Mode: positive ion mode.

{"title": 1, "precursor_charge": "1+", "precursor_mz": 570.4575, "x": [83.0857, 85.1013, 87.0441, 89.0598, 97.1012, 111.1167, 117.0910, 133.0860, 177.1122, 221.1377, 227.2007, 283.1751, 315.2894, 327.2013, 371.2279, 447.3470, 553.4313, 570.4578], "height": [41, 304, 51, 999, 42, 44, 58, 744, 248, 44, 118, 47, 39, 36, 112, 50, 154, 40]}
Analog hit: Polidocanol | CCCCCCCCCCCCOCCOCCOCCOCCOCCOCCOCCOCCOCCO | [M+NH4]+ | delta -30.0106 | -CH2O. Ion C29H64NO9+, neutral C29H60O9. The formula is firmer than the structure. Elutes at 10.8 min.
Peaks: 83.0857 C6H11+ | 85.1013 C6H13+ | 87.0441 C4H7O2+ | 89.0598 C4H9O2+ | 97.1012 C7H13+ | 111.1167 C8H15+ | 117.0910 C6H13O2+ | 133.0860 C6H13O3+ | 177.1122 C8H17O4+ | 221.1377 C10H21O5+ | 283.1751 C12H27O7+ | 327.2013 C14H31O8+ | 371.2279 C16H35O9+ (loss of C13H29N) | 553.4313 C29H61O9+ (loss of NH3) | 570.4578 C29H64NO9+ (precursor)

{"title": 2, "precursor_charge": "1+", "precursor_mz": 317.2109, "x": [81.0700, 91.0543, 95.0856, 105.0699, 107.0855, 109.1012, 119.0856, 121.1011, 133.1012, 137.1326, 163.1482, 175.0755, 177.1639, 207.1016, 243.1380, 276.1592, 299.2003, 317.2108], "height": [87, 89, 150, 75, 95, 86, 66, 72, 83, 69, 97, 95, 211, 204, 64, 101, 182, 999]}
Composition C20H29O3+; not identified further. (p = 1.00). Elutes at 10.1 min.
Peaks: 81.0700 C6H9+ | 91.0543 C7H7+ | 95.0856 C7H11+ | 105.0699 C8H9+ | 107.0855 C8H11+ | 109.1012 C8H13+ | 119.0856 C9H11+ (loss of C11H18O3) | 121.1011 C9H13+ (loss of C11H16O3) | 133.1012 C10H13+ (loss of C10H16O3) | 137.1326 C10H17+ (loss of C10H12O3) | 163.1482 C12H19+ (loss of C8H10O3) | 175.0755 C11H11O2+ (loss of C9H18O) | 177.1639 C13H21+ (loss of C7H8O3) | 207.1016 C12H15O3+ (loss of C8H14) | 243.1380 C16H19O2+ (loss of C4H10O) | 299.2003 C20H27O2+ (loss of H2O) | 317.2108 C20H29O3+ (precursor)

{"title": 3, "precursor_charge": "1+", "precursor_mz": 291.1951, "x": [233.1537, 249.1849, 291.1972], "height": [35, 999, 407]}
Composition C18H27O3+; not identified further. (p = 1.00). Elutes at 10.1 min.
Peaks: 249.1849 C16H25O2+ (loss of C2H2O) | 291.1972 C18H27O3+ (precursor)

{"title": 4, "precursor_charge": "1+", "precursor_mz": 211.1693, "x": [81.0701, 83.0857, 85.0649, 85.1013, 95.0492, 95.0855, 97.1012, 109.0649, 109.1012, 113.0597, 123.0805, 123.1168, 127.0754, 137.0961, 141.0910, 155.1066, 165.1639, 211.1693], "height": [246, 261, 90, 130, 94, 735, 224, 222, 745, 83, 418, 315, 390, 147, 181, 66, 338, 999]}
Ion C13H23O2+, likely [M+H]+ of C13H22O2; structure open. (p = 0.99). Elutes at 10.1 min.
Peaks: 81.0701 C6H9+ (loss of C7H14O2) | 83.0857 C6H11+ (loss of C7H12O2) | 85.0649 C5H9O+ (loss of C8H14O) | 85.1013 C6H13+ (loss of C7H10O2) | 95.0492 C6H7O+ (loss of C7H16O) | 95.0855 C7H11+ (loss of C6H12O2) | 97.1012 C7H13+ (loss of C6H10O2) | 109.0649 C7H9O+ (loss of C6H14O) | 109.1012 C8H13+ (loss of C5H10O2) | 113.0597 C6H9O2+ (loss of C7H14) | 123.0805 C8H11O+ (loss of C5H12O) | 123.1168 C9H15+ (loss of C4H8O2) | 127.0754 C7H11O2+ (loss of C6H12) | 137.0961 C9H13O+ (loss of C4H10O) | 141.0910 C8H13O2+ (loss of C5H10) | 155.1066 C9H15O2+ (loss of C4H8) | 165.1639 C12H21+ (loss of CH2O2) | 211.1693 C13H23O2+ (precursor)

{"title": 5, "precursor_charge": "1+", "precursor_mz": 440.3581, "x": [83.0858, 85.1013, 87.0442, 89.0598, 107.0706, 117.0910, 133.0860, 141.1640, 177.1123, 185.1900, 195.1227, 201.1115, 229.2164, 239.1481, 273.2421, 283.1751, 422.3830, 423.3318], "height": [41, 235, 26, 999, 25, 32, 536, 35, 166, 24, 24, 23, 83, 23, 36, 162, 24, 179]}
Ion C22H50NO7+, likely [M+NH4]+ of C22H46O7; structure open. Class: Organooxygen compounds. (p = 0.99). Elutes at 10.3 min.
Peaks: 83.0858 C6H11+ | 85.1013 C6H13+ | 89.0598 C4H9O2+ | 133.0860 C6H13O3+ | 177.1123 C8H17O4+ | 229.2164 C14H29O2+ | 283.1751 C12H27O7+ (loss of C10H23N) | 423.3318 C22H47O7+ (loss of NH3)
Ranked candidates for C22H46O7 [M+NH4]+: CCCCCCCCCCOCCOCCOCCOCCOCCOCCO: 0.45 | CC(C)CCCCCCCOCCOCCOCCOCCOCCOCCO: 0.06 | something else: 0.49

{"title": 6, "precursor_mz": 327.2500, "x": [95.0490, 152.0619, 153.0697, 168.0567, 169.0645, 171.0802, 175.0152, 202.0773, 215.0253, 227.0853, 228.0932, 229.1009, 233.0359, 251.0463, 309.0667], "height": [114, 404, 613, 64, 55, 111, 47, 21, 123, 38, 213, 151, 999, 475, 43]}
No confident match or formula. Elutes at 10.2 min.

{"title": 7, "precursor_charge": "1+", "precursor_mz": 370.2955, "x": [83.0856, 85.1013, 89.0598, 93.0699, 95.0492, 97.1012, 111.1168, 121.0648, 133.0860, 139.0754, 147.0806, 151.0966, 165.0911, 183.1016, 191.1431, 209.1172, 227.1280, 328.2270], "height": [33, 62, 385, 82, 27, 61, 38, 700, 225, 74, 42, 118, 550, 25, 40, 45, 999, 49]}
Ion C21H40NO4+, likely [M+NH4]+ of C21H36O4; structure open. Class: Phenol ethers. (p = 0.98). Elutes at 10.6 min.
Peaks: 85.1013 C6H13+ | 93.0699 C7H9+ | 97.1012 C7H13+ | 121.0648 C8H9O+ | 139.0754 C8H11O2+ | 147.0806 C10H11O+ | 151.0966 C6H15O4+ | 165.0911 C10H13O2+ | 227.1280 C12H19O4+ (loss of C9H21N)
Ranked candidates for C21H36O4 [M+NH4]+: CCCCCCC(C)(C)c1ccc(OCCOCCOCCO)cc1: 0.29 | something else: 0.71

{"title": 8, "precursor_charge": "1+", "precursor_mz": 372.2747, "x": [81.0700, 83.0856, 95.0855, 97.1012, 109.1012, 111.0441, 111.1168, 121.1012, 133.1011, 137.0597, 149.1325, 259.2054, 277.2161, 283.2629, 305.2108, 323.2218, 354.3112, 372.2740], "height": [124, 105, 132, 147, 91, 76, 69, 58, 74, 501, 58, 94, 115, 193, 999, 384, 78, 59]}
Ion C20H38NO5+, likely [M+NH4]+ of C20H34O5; structure open. (p = 0.97). Elutes at 10.5 min.
Peaks: 81.0700 C6H9+ | 83.0856 C6H11+ | 95.0855 C7H11+ | 97.1012 C7H13+ | 109.1012 C8H13+ | 111.0441 C6H7O2+ | 111.1168 C8H15+ | 121.1012 C9H13+ | 133.1011 C10H13+ | 137.0597 C8H9O2+ | 149.1325 C11H17+ | 259.2054 C18H27O+ (loss of C2H11NO4) | 277.2161 C18H29O2+ (loss of C2H9NO3) | 283.2629 C18H35O2+ (loss of C2H3NO3) | 305.2108 C19H29O3+ (loss of CH9NO2) | 323.2218 C19H31O4+ (loss of CH7NO) | 372.2740 C20H38NO5+ (precursor)
Ranked candidates for C20H34O5 [M+NH4]+: COC(=O)CCCCCCCCCCCCC1(O)OC(=O)C(C)=C1C: 0.08 | COC1(CCCCCCCCCCCCC(=O)O)OC(=O)C(C)=C1C (in silico): 0.07 | something else: 0.85

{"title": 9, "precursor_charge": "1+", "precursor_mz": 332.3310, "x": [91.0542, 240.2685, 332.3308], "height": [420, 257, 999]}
Benzyl-dimethyl-tetradecylammonium, CCCCCCCCCCCCCC[N+](C)(C)Cc1ccccc1 or a close isomer (C23H42N, [M]+). Class: Benzene and substituted derivatives. (p = 0.99). Elutes at 10.4 min.
Peaks: 91.0542 C7H7+ | 240.2685 C16H34N+ (loss of C7H8) | 332.3308 C23H42N+ (precursor)
Ranked candidates for C23H42N [M]+: Benzyl-dimethyl-tetradecylammonium, CCCCCCCCCCCCCC[N+](C)(C)Cc1ccccc1: 0.99 | something else: 0.01

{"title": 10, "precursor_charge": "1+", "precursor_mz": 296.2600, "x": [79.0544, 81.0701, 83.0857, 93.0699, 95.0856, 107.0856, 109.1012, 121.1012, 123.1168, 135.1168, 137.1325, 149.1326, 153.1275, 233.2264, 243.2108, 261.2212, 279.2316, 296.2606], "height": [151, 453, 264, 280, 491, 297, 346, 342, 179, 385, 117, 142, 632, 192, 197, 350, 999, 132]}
Composition C18H34NO2+; not identified further. (p = 1.00). Elutes at 10.3 min.
Peaks: 79.0544 C6H7+ | 81.0701 C6H9+ | 83.0857 C6H11+ | 93.0699 C7H9+ | 95.0856 C7H11+ | 107.0856 C8H11+ (loss of C10H23NO2) | 109.1012 C8H13+ (loss of C10H21NO2) | 121.1012 C9H13+ (loss of C9H21NO2) | 123.1168 C9H15+ (loss of C9H19NO2) | 135.1168 C10H15+ (loss of C8H19NO2) | 137.1325 C10H17+ (loss of C8H17NO2) | 149.1326 C11H17+ (loss of C7H17NO2) | 153.1275 C10H17O+ (loss of C8H17NO) | 233.2264 C17H29+ (loss of CH5NO2) | 243.2108 C18H27+ (loss of 2 H2O + NH3) | 261.2212 C18H29O+ (loss of H2O + NH3) | 279.2316 C18H31O2+ (loss of NH3) | 296.2606 C18H34NO2+ (precursor)

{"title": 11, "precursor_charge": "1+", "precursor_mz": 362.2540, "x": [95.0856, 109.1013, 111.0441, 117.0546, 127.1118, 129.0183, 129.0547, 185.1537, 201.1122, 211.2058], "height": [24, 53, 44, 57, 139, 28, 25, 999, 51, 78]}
Ion C18H36NO6+, likely [M+NH4]+ of C18H32O6; structure open. Class: Fatty Acyls. (p = 0.97). Elutes at 10.6 min.
Peaks: 109.1013 C8H13+ | 111.0441 C6H7O2+ | 117.0546 C5H9O3+ | 127.1118 C8H15O+ | 185.1537 C11H21O2+ (loss of C7H15NO4) | 201.1122 C10H17O4+ (loss of C8H19NO2) | 211.2058 C14H27O+ (loss of C4H9NO5)
Ranked candidates for C18H32O6 [M+NH4]+: CCCCCCCC(=O)OCC(C)OC(=O)CCCCCC(=O)O (in silico): 0.12 | something else: 0.88

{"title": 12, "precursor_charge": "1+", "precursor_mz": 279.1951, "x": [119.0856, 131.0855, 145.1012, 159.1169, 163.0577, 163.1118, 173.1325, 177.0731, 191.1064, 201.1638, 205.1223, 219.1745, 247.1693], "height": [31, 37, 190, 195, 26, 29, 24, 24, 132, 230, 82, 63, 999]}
Composition C17H27O3+; not identified further. (p = 1.00). Elutes at 10.3 min.
Peaks: 145.1012 C11H13+ (loss of C6H14O3) | 159.1169 C12H15+ (loss of C5H12O3) | 191.1064 C12H15O2+ (loss of C5H12O) | 201.1638 C15H21+ (loss of C2H6O3) | 205.1223 C13H17O2+ (loss of C4H10O) | 219.1745 C15H23O+ (loss of C2H4O2) | 247.1693 C16H23O2+ (loss of CH4O)

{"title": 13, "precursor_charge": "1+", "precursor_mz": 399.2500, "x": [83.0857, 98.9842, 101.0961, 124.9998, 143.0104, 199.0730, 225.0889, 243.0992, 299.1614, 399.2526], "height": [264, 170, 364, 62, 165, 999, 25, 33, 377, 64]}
Putatively Tri(butoxyethyl)phosphate (C18H39O7P, [M+H]+): CCCCOCCOP(=O)(OCCOCCCC)OCCOCCCC. Compound class: Organic phosphoric acids and derivatives. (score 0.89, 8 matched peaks). Elutes at 10.4 min.
Peaks: 83.0857 C6H11+ | 98.9842 H4O4P+ | 101.0961 C6H13O+ | 124.9998 C2H6O4P+ | 143.0104 C2H8O5P+ | 199.0730 C6H16O5P+ | 225.0889 C8H18O5P+ (loss of C10H22O2) | 243.0992 C8H20O6P+ (loss of C10H20O) | 299.1614 C12H28O6P+ (loss of C6H12O) | 399.2526 C18H40O7P+ (precursor)

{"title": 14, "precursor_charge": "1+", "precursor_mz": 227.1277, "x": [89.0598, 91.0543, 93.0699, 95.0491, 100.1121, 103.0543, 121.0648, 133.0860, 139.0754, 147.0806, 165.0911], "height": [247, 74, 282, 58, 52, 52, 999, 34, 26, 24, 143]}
Composition C12H19O4+; not identified further. Class: Phenol ethers. Possibly formed in the source. (p = 1.00). Elutes at 10.7 min.
Peaks: 89.0598 C4H9O2+ (loss of C8H10O2) | 91.0543 C7H7+ (loss of C5H12O4) | 93.0699 C7H9+ (loss of C5H10O4) | 95.0491 C6H7O+ (loss of C6H12O3) | 103.0543 C8H7+ (loss of C4H12O4) | 121.0648 C8H9O+ (loss of C4H10O3) | 165.0911 C10H13O2+ (loss of C2H6O2)

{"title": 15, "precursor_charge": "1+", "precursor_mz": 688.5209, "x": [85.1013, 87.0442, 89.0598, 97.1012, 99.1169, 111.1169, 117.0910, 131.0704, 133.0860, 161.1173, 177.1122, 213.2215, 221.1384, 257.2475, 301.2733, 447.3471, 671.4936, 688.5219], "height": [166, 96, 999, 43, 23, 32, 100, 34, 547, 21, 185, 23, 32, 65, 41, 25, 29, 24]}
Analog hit: Polidocanol | CCCCCCCCCCCCOCCOCCOCCOCCOCCOCCOCCOCCOCCO | [M+NH4]+ | delta +88.0524 | +C4H8O2. Likely C34H70O12, observed as [M+NH4]+. Treat the relationship as a lead only. Elutes at 10.8 min.
Peaks: 85.1013 C6H13+ | 87.0442 C4H7O2+ | 89.0598 C4H9O2+ | 97.1012 C7H13+ | 99.1169 C7H15+ | 111.1169 C8H15+ | 117.0910 C6H13O2+ | 131.0704 C6H11O3+ | 133.0860 C6H13O3+ | 161.1173 C8H17O3+ | 177.1122 C8H17O4+ | 213.2215 C14H29O+ | 221.1384 C10H21O5+ | 257.2475 C16H33O2+ | 301.2733 C18H37O3+ | 671.4936 C34H71O12+ (loss of NH3) | 688.5219 C34H74NO12+ (precursor)

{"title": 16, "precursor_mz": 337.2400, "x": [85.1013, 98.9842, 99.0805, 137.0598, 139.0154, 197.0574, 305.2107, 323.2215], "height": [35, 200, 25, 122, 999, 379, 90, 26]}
No confident match or formula. Elutes at 10.5 min.

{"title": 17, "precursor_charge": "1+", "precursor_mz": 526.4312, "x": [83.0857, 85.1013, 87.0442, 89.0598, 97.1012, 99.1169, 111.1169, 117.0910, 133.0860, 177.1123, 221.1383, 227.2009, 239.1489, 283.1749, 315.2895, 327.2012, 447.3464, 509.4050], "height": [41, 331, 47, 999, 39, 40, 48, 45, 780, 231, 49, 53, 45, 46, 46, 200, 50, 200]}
Ion C27H60NO8+, likely [M+NH4]+ of C27H56O8; structure open. Class: Organooxygen compounds. (p = 0.96). Elutes at 10.8 min.
Peaks: 83.0857 C6H11+ | 85.1013 C6H13+ | 87.0442 C4H7O2+ | 111.1169 C8H15+ | 117.0910 C6H13O2+ | 227.2009 C14H27O2+ | 239.1489 C10H23O6+ | 283.1749 C12H27O7+ | 327.2012 C14H31O8+ (loss of C13H29N) | 509.4050 C27H57O8+ (loss of NH3)
Ranked candidates for C27H56O8 [M+NH4]+: CCCCCCCCCCCCCOCCOCCOCCOCCOCCOCCOCCO: 0.19 | CCCCCCCCCCCC(C)OCCOCCOCCOCCOCCOCCOCCO (in silico): 0.10 | something else: 0.71

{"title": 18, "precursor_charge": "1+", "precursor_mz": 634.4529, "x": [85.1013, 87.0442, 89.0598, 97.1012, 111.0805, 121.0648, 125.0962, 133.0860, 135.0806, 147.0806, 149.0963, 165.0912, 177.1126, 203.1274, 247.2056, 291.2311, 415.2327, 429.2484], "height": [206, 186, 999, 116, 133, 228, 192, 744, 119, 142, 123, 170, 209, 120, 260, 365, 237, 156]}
Tentative: Nonoxynol-9 (C33H60O10, [M+NH4]+), CCCCCCCCCc1ccc(OCCOCCOCCOCCOCCOCCOCCOCCOCCO)cc1, or a close isomer. Class: Phenol ethers. Elutes at 10.7 min.
Peaks: 85.1013 C6H13+ | 87.0442 C4H7O2+ | 89.0598 C4H9O2+ | 121.0648 C8H9O+ | 133.0860 C6H13O3+ | 135.0806 C9H11O+ | 147.0806 C10H11O+ | 149.0963 C10H13O+ | 165.0912 C10H13O2+ | 177.1126 C8H17O4+ | 247.2056 C17H27O+ | 291.2311 C19H31O2+

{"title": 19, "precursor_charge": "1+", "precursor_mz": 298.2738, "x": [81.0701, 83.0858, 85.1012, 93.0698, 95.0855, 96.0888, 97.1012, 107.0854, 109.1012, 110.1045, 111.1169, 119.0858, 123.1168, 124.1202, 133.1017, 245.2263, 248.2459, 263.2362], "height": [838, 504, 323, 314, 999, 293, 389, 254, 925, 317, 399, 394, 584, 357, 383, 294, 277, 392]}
Composition C18H36NO2+; not identified further. (p = 1.00). Elutes at 10.5 min.
Peaks: 81.0701 C6H9+ | 83.0858 C6H11+ | 85.1012 C6H13+ | 93.0698 C7H9+ | 95.0855 C7H11+ | 97.1012 C7H13+ | 107.0854 C8H11+ (loss of C10H25NO2) | 109.1012 C8H13+ (loss of C10H23NO2) | 111.1169 C8H15+ (loss of C10H21NO2) | 119.0858 C9H11+ (loss of C9H25NO2) | 123.1168 C9H15+ (loss of C9H21NO2) | 133.1017 C10H13+ (loss of C8H23NO2) | 245.2263 C18H29+ (loss of 2 H2O + NH3) | 263.2362 C18H31O+ (loss of H2O + NH3)

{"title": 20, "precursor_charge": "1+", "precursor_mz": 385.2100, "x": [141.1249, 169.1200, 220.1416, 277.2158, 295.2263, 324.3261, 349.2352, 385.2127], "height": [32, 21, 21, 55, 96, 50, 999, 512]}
No confident match or formula. Elutes at 10.7 min.

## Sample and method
Source given for the study: environmental samples
MS platform: Q Exactive
Sample: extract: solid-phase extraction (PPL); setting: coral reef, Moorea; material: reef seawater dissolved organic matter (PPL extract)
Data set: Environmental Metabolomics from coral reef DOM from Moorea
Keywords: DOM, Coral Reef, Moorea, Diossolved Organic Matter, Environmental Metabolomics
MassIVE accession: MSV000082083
